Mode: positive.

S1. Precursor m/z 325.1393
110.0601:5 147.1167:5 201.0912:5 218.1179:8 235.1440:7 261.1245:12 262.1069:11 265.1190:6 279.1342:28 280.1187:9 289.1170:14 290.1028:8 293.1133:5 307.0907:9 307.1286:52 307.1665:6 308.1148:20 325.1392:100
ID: Composition C15H21N2O6+; not identified further. Estimated probability 0.99. It comes off at 2.6 min.
Peaks: m/z 325.1392 C15H21N2O6+ (precursor); m/z 307.1286 C15H19N2O5+; m/z 293.1133 C14H17N2O5+; m/z 290.1028 C15H16NO5+; m/z 280.1187 C14H18NO5+; m/z 279.1342 C14H19N2O4+; m/z 265.1190 C13H17N2O4+; m/z 262.1069 C14H16NO4+; m/z 261.1245 C14H17N2O3+; m/z 235.1440 C13H19N2O2+; m/z 218.1179 C13H16NO2+; m/z 201.0912 C13H13O2+; m/z 147.1167 C11H15+; m/z 110.0601 C6H8NO+

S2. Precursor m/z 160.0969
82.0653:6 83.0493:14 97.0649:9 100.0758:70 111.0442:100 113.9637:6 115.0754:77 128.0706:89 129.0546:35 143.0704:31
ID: Ion C7H14NO3+, likely [M+H]+ of C7H13NO3; structure open. Class: Fatty Acyls. Estimated probability 0.96. It comes off at 2.7 min.
Peaks: m/z 143.0704 C7H11O3+; m/z 129.0546 C6H9O3+; m/z 128.0706 C6H10NO2+; m/z 115.0754 C6H11O2+; m/z 111.0442 C6H7O2+; m/z 100.0758 C5H10NO+; m/z 97.0649 C6H9O+; m/z 83.0493 C5H7O+; m/z 82.0653 C5H8N+

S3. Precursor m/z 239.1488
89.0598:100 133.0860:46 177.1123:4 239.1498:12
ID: Composition C10H23O6+; not identified further. Class: Organooxygen compounds. Estimated probability 1.00. It comes off at 2.5 min.
Peaks: m/z 239.1498 C10H23O6+ (precursor); m/z 177.1123 C8H17O4+; m/z 133.0860 C6H13O3+; m/z 89.0598 C4H9O2+

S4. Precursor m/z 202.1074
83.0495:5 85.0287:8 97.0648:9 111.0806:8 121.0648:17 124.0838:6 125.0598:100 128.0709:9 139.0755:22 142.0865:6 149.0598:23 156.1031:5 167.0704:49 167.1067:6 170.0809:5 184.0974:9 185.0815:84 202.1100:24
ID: Composition C9H16NO4+; not identified further. Estimated probability 1.00. It comes off at 2.7 min.
Peaks: m/z 202.1100 C9H16NO4+ (precursor); m/z 185.0815 C9H13O4+; m/z 184.0974 C9H14NO3+; m/z 170.0809 C8H12NO3+; m/z 167.0704 C9H11O3+; m/z 156.1031 C8H14NO2+; m/z 149.0598 C9H9O2+; m/z 139.0755 C8H11O2+; m/z 125.0598 C7H9O2+; m/z 121.0648 C8H9O+; m/z 111.0806 C7H11O+; m/z 97.0648 C6H9O+; m/z 85.0287 C4H5O2+; m/z 83.0495 C5H7O+

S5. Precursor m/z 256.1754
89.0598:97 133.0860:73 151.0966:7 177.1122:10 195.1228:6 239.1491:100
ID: Best structure, with high confidence: pentaethylene glycol, OCCOCCOCCOCCOCCO (C10H22O6, [M+NH4]+). Estimated probability 0.91. It comes off at 2.5 min.
Possible structures for C10H22O6 [M+NH4]+ (probability): 91% pentaethylene glycol, OCCOCCOCCOCCOCCO; 9% something else
Peaks: m/z 239.1491 C10H23O6+; m/z 195.1228 C8H19O5+; m/z 177.1122 C8H17O4+; m/z 151.0966 C6H15O4+; m/z 133.0860 C6H13O3+; m/z 89.0598 C4H9O2+

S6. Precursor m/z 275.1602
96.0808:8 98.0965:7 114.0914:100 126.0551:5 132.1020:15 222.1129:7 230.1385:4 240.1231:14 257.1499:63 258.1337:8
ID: Ion C12H23N2O5+, likely [M+H]+ of C12H22N2O5; structure open. Estimated probability 0.84. It comes off at 2.6 min.
Peaks: m/z 258.1337 C12H20NO5+; m/z 257.1499 C12H21N2O4+; m/z 240.1231 C12H18NO4+; m/z 230.1385 C11H20NO4+; m/z 222.1129 C12H16NO3+; m/z 132.1020 C6H14NO2+; m/z 126.0551 C6H8NO2+; m/z 114.0914 C6H12NO+; m/z 98.0965 C6H12N+; m/z 96.0808 C6H10N+

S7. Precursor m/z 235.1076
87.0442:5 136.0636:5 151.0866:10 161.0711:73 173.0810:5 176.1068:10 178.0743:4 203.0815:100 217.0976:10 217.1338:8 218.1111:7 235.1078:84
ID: Composition C12H15N2O3+; not identified further. Estimated probability 1.00. It comes off at 2.5 min.
Peaks: m/z 235.1078 C12H15N2O3+ (precursor); m/z 217.0976 C12H13N2O2+; m/z 203.0815 C11H11N2O2+; m/z 176.1068 C11H14NO+; m/z 161.0711 C9H9N2O+; m/z 151.0866 C8H11N2O+; m/z 87.0442 C4H7O2+

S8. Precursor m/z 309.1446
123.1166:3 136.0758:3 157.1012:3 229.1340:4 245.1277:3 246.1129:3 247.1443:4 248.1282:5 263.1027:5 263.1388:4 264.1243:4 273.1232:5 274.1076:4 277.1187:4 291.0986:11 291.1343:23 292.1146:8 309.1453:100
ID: Composition C15H21N2O5+; not identified further. Estimated probability 0.98. It comes off at 2.6 min.
Peaks: m/z 309.1453 C15H21N2O5+ (precursor); m/z 291.1343 C15H19N2O4+; m/z 277.1187 C14H17N2O4+; m/z 274.1076 C15H16NO4+; m/z 273.1232 C15H17N2O3+; m/z 264.1243 C14H18NO4+; m/z 263.1388 C14H19N2O3+; m/z 263.1027 C13H15N2O4+; m/z 248.1282 C14H18NO3+; m/z 247.1443 C14H19N2O2+; m/z 246.1129 C14H16NO3+; m/z 245.1277 C14H17N2O2+; m/z 229.1340 C14H17N2O+; m/z 157.1012 C12H13+; m/z 136.0758 C8H10NO+; m/z 123.1166 C9H15+

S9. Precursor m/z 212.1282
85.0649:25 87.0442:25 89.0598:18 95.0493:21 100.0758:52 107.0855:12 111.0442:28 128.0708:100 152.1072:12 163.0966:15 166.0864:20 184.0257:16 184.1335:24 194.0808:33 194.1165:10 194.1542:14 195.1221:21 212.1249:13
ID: Composition C11H18NO3+; not identified further. Estimated probability 1.00. It comes off at 2.7 min.
Peaks: m/z 184.1335 C10H18NO2+; m/z 166.0864 C9H12NO2+; m/z 152.1072 C9H14NO+; m/z 128.0708 C6H10NO2+; m/z 111.0442 C6H7O2+; m/z 107.0855 C8H11+; m/z 100.0758 C5H10NO+; m/z 95.0493 C6H7O+; m/z 87.0442 C4H7O2+; m/z 85.0649 C5H9O+

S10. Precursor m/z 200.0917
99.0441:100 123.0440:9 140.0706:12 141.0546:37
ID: Composition C9H14NO4+; not identified further. Estimated probability 1.00. It comes off at 2.5 min.
Peaks: m/z 141.0546 C7H9O3+; m/z 140.0706 C7H10NO2+; m/z 123.0440 C7H7O2+; m/z 99.0441 C5H7O2+

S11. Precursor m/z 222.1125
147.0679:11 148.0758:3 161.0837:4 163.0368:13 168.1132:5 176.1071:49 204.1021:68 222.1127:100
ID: Ion C12H16NO3+, likely [M+H]+ of C12H15NO3; structure open. Estimated probability 0.80. It comes off at 2.6 min.
Peaks: m/z 222.1127 C12H16NO3+ (precursor); m/z 204.1021 C12H14NO2+; m/z 176.1071 C11H14NO+; m/z 148.0758 C9H10NO+; m/z 147.0679 C9H9NO+•

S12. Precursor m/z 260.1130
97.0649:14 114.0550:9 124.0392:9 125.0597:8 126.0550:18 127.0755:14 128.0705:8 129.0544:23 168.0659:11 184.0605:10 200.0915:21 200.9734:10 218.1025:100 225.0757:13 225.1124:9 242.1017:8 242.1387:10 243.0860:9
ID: Composition C11H18NO6+; not identified further. Estimated probability 0.91. It comes off at 2.7 min.
Peaks: m/z 243.0860 C11H15O6+; m/z 242.1017 C11H16NO5+; m/z 225.0757 C11H13O5+; m/z 218.1025 C9H16NO5+; m/z 200.0915 C9H14NO4+; m/z 184.0605 C8H10NO4+; m/z 168.0659 C8H10NO3+; m/z 129.0544 C6H9O3+; m/z 128.0705 C6H10NO2+; m/z 127.0755 C7H11O2+; m/z 126.0550 C6H8NO2+; m/z 125.0597 C7H9O2+; m/z 124.0392 C6H6NO2+; m/z 114.0550 C5H8NO2+; m/z 97.0649 C6H9O+

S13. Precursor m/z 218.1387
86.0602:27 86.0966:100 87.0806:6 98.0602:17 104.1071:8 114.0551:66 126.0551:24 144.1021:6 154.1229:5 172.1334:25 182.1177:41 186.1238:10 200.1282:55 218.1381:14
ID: Composition C10H20NO4+; not identified further. Estimated probability 1.00. It comes off at 2.6 min.
Peaks: m/z 218.1381 C10H20NO4+ (precursor); m/z 200.1282 C10H18NO3+; m/z 182.1177 C10H16NO2+; m/z 172.1334 C9H18NO2+; m/z 154.1229 C9H16NO+; m/z 144.1021 C7H14NO2+; m/z 114.0551 C5H8NO2+; m/z 104.1071 C5H14NO+; m/z 98.0602 C5H8NO+; m/z 87.0806 C5H11O+; m/z 86.0966 C5H12N+; m/z 86.0602 C4H8NO+

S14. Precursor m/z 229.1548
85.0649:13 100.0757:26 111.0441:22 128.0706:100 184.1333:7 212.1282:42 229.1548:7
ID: Composition C11H21N2O3+; not identified further. Estimated probability 1.00. It comes off at 2.7 min.
Peaks: m/z 229.1548 C11H21N2O3+ (precursor); m/z 212.1282 C11H18NO3+; m/z 184.1333 C10H18NO2+; m/z 128.0706 C6H10NO2+; m/z 111.0441 C6H7O2+; m/z 100.0757 C5H10NO+; m/z 85.0649 C5H9O+

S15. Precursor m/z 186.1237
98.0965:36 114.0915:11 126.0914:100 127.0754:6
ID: Ion C8H16N3O2+, likely [M+H]+ of C8H15N3O2; structure open. Estimated probability 0.93. It comes off at 2.6 min.
Peaks: m/z 127.0754 C7H11O2+; m/z 126.0914 C7H12NO+; m/z 114.0915 C6H12NO+; m/z 98.0965 C6H12N+

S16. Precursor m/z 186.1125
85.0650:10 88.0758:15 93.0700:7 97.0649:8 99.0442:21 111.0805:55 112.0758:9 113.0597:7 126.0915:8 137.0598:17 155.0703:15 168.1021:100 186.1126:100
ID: Composition C9H16NO3+; not identified further. Estimated probability 1.00. It comes off at 2.5 min.
Peaks: m/z 186.1126 C9H16NO3+ (precursor); m/z 168.1021 C9H14NO2+; m/z 155.0703 C8H11O3+; m/z 137.0598 C8H9O2+; m/z 126.0915 C7H12NO+; m/z 113.0597 C6H9O2+; m/z 112.0758 C6H10NO+; m/z 111.0805 C7H11O+; m/z 99.0442 C5H7O2+; m/z 97.0649 C6H9O+; m/z 93.0700 C7H9+; m/z 88.0758 C4H10NO+; m/z 85.0650 C5H9O+

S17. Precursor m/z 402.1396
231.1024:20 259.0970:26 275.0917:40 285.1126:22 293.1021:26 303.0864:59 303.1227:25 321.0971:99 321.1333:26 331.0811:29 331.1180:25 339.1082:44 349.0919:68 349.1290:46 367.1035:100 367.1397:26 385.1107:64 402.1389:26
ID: Ion C17H24NO10+, likely [M+NH4]+ of C17H20O10; structure open. Estimated probability 0.93. It comes off at 2.6 min.
Peaks: m/z 402.1389 C17H24NO10+ (precursor); m/z 367.1035 C17H19O9+; m/z 349.0919 C17H17O8+; m/z 339.1082 C16H19O8+; m/z 331.0811 C17H15O7+; m/z 321.0971 C16H17O7+; m/z 303.0864 C16H15O6+; m/z 293.1021 C15H17O6+; m/z 275.0917 C15H15O5+; m/z 259.0970 C15H15O4+; m/z 231.1024 C14H15O3+

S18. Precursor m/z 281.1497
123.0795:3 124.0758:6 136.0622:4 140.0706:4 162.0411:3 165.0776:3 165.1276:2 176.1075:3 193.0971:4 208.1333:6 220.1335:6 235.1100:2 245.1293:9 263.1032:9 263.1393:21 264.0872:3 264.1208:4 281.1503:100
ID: Composition C14H21N2O4+; not identified further. Estimated probability 0.95. It comes off at 2.6 min.
Peaks: m/z 281.1503 C14H21N2O4+ (precursor); m/z 263.1393 C14H19N2O3+; m/z 245.1293 C14H17N2O2+; m/z 220.1335 C13H18NO2+; m/z 208.1333 C12H18NO2+; m/z 193.0971 C10H13N2O2+; m/z 176.1075 C11H14NO+; m/z 165.1276 C11H17O+; m/z 140.0706 C7H10NO2+; m/z 124.0758 C7H10NO+

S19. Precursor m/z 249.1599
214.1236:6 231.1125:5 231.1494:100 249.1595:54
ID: Ion C14H21N2O2+, likely [M+H]+ of C14H20N2O2; structure open. Estimated probability 0.72. It comes off at 2.5 min.
Peaks: m/z 249.1595 C14H21N2O2+ (precursor); m/z 231.1494 C14H19N2O+; m/z 214.1236 C14H16NO+

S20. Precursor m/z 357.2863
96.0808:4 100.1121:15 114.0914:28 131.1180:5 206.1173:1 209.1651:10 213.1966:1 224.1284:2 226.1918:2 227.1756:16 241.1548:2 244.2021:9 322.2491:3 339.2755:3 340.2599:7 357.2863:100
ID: Ion C18H37N4O3+, likely [M+H]+ of C18H36N4O3; structure open. Estimated probability 0.96. It comes off at 2.7 min.
Possible structures for C18H36N4O3 [M+H]+ (probability): 21% NCCCCCC(=O)NCCCCCC(=O)NCCCCCC(N)=O (in silico); 79% something else
Peaks: m/z 357.2863 C18H37N4O3+ (precursor); m/z 340.2599 C18H34N3O3+; m/z 339.2755 C18H35N4O2+; m/z 322.2491 C18H32N3O2+; m/z 244.2021 C12H26N3O2+; m/z 241.1548 C12H21N2O3+; m/z 227.1756 C12H23N2O2+; m/z 226.1918 C12H24N3O+; m/z 213.1966 C12H25N2O+; m/z 209.1651 C12H21N2O+; m/z 131.1180 C6H15N2O+; m/z 114.0914 C6H12NO+; m/z 100.1121 C6H14N+; m/z 96.0808 C6H10N+

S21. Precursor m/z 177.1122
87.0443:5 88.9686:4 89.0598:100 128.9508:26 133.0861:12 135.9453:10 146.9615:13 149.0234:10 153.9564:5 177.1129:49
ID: Composition C8H17O4+; not identified further. Estimated probability 0.98. It comes off at 2.6 min.
Peaks: m/z 177.1129 C8H17O4+ (precursor); m/z 133.0861 C6H13O3+; m/z 89.0598 C4H9O2+; m/z 87.0443 C4H7O2+

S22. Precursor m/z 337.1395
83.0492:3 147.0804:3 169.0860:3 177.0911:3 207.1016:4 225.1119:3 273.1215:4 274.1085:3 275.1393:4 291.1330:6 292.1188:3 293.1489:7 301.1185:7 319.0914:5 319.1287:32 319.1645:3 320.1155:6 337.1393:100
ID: Ion C16H21N2O6+, likely [M+H]+ of C16H20N2O6; structure open. Estimated probability 0.72. It comes off at 2.5 min.
Peaks: m/z 337.1393 C16H21N2O6+ (precursor); m/z 319.1287 C16H19N2O5+; m/z 301.1185 C16H17N2O4+; m/z 293.1489 C15H21N2O4+; m/z 292.1188 C15H18NO5+; m/z 275.1393 C15H19N2O3+; m/z 274.1085 C15H16NO4+; m/z 273.1215 C12H19NO6+•; m/z 225.1119 C12H17O4+; m/z 207.1016 C12H15O3+; m/z 177.0911 C11H13O2+; m/z 169.0860 C9H13O3+; m/z 147.0804 C10H11O+; m/z 83.0492 C5H7O+

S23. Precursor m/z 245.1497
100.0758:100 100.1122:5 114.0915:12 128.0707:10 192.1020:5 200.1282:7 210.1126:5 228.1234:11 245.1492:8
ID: Ion C11H21N2O4+, likely [M+H]+ of C11H20N2O4; structure open. Estimated probability 0.77. It comes off at 2.5 min.
Peaks: m/z 245.1492 C11H21N2O4+ (precursor); m/z 228.1234 C11H18NO4+; m/z 210.1126 C11H16NO3+; m/z 200.1282 C10H18NO3+; m/z 192.1020 C11H14NO2+; m/z 128.0707 C6H10NO2+; m/z 114.0915 C6H12NO+; m/z 100.1122 C6H14N+; m/z 100.0758 C5H10NO+

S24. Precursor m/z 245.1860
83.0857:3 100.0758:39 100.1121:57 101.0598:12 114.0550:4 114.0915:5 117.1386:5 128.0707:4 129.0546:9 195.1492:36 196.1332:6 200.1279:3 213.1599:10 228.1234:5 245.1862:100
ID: Ion C12H25N2O3+, likely [M+H]+ of C12H24N2O3; structure open. Class: Fatty Acyls. Estimated probability 0.96. It comes off at 2.6 min.
Peaks: m/z 245.1862 C12H25N2O3+ (precursor); m/z 213.1599 C11H21N2O2+; m/z 200.1279 C10H18NO3+; m/z 196.1332 C11H18NO2+; m/z 195.1492 C11H19N2O+; m/z 129.0546 C6H9O3+; m/z 128.0707 C6H10NO2+; m/z 117.1386 C6H17N2+; m/z 114.0915 C6H12NO+; m/z 114.0550 C5H8NO2+; m/z 101.0598 C5H9O2+; m/z 100.1121 C6H14N+; m/z 100.0758 C5H10NO+; m/z 83.0857 C6H11+

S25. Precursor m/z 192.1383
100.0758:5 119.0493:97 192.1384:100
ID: Composition C12H18NO+; not identified further. Class: Benzene and substituted derivatives. Estimated probability 1.00. It comes off at 2.7 min.
Peaks: m/z 192.1384 C12H18NO+ (precursor); m/z 119.0493 C8H7O+; m/z 100.0758 C5H10NO+

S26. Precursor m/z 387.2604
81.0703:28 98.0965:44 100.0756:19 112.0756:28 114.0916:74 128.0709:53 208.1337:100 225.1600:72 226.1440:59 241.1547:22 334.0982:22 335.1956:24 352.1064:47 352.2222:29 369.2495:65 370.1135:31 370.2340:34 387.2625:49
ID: Ion C18H35N4O5+, likely [M+H]+ of C18H34N4O5; structure open. Estimated probability 0.94. It comes off at 2.7 min.
Peaks: m/z 387.2625 C18H35N4O5+ (precursor); m/z 370.2340 C18H32N3O5+; m/z 369.2495 C18H33N4O4+; m/z 352.2222 C18H30N3O4+; m/z 241.1547 C12H21N2O3+; m/z 226.1440 C12H20NO3+; m/z 225.1600 C12H21N2O2+; m/z 208.1337 C12H18NO2+; m/z 128.0709 C6H10NO2+; m/z 114.0916 C6H12NO+; m/z 112.0756 C6H10NO+; m/z 100.0756 C5H10NO+; m/z 98.0965 C6H12N+; m/z 81.0703 C6H9+

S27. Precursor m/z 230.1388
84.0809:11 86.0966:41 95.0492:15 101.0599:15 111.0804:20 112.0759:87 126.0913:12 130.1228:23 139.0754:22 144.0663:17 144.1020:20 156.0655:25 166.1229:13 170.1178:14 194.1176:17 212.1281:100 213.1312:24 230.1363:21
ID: Ion C11H20NO4+, likely [M+H]+ of C11H19NO4; structure open. Estimated probability 1.00. It comes off at 2.6 min.
Possible structures for C11H19NO4 [M+H]+ (probability): 16% Boc-isonipecotic acid, CC(C)(C)OC(=O)N1CCC(C(=O)O)CC1; 9% CC(C)(C)OC(=O)N1CCCC(C(=O)O)C1; 75% something else
Peaks: m/z 230.1363 C11H20NO4+ (precursor); m/z 212.1281 C11H18NO3+; m/z 194.1176 C11H16NO2+; m/z 170.1178 C9H16NO2+; m/z 166.1229 C10H16NO+; m/z 156.0655 C7H10NO3+; m/z 144.1020 C7H14NO2+; m/z 144.0663 C6H10NO3+; m/z 139.0754 C8H11O2+; m/z 130.1228 C7H16NO+; m/z 126.0913 C7H12NO+; m/z 112.0759 C6H10NO+; m/z 111.0804 C7H11O+; m/z 101.0599 C5H9O2+; m/z 95.0492 C6H7O+; m/z 86.0966 C5H12N+; m/z 84.0809 C5H10N+

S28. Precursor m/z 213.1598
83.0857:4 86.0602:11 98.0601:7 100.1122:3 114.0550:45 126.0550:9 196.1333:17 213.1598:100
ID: Composition C11H21N2O2+; not identified further. Estimated probability 0.99. It comes off at 2.6 min.
Peaks: m/z 213.1598 C11H21N2O2+ (precursor); m/z 196.1333 C11H18NO2+; m/z 126.0550 C6H8NO2+; m/z 114.0550 C5H8NO2+; m/z 100.1122 C6H14N+; m/z 98.0601 C5H8NO+; m/z 86.0602 C4H8NO+; m/z 83.0857 C6H11+

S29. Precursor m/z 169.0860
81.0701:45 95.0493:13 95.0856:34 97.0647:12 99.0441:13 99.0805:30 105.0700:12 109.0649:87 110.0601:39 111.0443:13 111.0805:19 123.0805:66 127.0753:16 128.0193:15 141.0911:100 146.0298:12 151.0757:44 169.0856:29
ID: Composition C9H13O3+; not identified further. Estimated probability 1.00. It comes off at 2.5 min.
Peaks: m/z 169.0856 C9H13O3+ (precursor); m/z 151.0757 C9H11O2+; m/z 141.0911 C8H13O2+; m/z 127.0753 C7H11O2+; m/z 123.0805 C8H11O+; m/z 111.0805 C7H11O+; m/z 111.0443 C6H7O2+; m/z 109.0649 C7H9O+; m/z 105.0700 C8H9+; m/z 99.0805 C6H11O+; m/z 99.0441 C5H7O2+; m/z 97.0647 C6H9O+; m/z 95.0856 C7H11+; m/z 95.0493 C6H7O+; m/z 81.0701 C6H9+

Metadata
Source given for the study: environmental samples
Mass spectrometer: Q Exactive
Setting: coral reef
Material: reef water dissolved organic matter
Data set: Moorea2021 Diel PearlJam Recharge
Keywords: Coral reefs, DOM
Repository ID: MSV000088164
